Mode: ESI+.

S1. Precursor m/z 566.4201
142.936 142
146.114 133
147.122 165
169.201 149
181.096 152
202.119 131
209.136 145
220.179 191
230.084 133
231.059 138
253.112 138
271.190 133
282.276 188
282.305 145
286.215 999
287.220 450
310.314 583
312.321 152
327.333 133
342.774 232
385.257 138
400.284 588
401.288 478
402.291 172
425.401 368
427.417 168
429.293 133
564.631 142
[M+H]+ of LPE 24:0, C29H60NO7P (rule-based lipid annotation). Observed at 10.0 min.
Fragment ions: 271.190: C15H27O4+; 400.284: C18H43NO6P+; 425.401: C27H53O3+; 427.417: C27H55O3+

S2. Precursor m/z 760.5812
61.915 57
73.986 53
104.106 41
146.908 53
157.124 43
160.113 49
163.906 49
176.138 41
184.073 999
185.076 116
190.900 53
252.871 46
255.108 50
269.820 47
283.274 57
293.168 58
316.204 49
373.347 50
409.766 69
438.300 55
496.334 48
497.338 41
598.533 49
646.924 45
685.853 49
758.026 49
Level 3: PC 34:1 | C42H82NO8P | [M+H]+. Sum composition; the individual chains are not resolved. Observed at 10.1 min.
Fragment ions: 73.986: CNO3+; 104.106: C5H14NO+; 184.073: C5H15NO4P+; 316.204: C16H31NO3P+; 373.347: C26H45O+; 438.300: C21H45NO6P+; 598.533: C36H73NO3P+

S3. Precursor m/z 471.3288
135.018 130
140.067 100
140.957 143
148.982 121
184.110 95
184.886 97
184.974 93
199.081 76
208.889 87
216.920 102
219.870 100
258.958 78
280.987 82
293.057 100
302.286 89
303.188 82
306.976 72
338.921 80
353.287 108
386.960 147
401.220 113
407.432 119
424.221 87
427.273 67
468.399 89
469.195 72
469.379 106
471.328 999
Unassigned. Observed at 12.4 min.

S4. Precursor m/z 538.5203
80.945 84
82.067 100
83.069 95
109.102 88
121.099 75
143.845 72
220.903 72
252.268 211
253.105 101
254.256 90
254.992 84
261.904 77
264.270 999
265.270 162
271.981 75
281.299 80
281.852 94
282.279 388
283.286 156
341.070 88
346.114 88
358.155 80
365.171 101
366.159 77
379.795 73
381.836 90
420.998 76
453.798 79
ceramide; Cer 18:1;O2/16:0; C34H67NO3; [M+H]+. Observed at 12.7 min.
Fragment ions: 252.268: C17H34N+; 264.270: C18H34N+; 282.279: C18H36NO+

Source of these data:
Sample origin: Mus musculus
Mass spectrometer: maXis
Method: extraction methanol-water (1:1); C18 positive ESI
Health: healthy
Genotype: germ free
Sex: female
Extract: methanol-water (1:1)
Study: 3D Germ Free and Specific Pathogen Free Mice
Keywords: mouse
Repository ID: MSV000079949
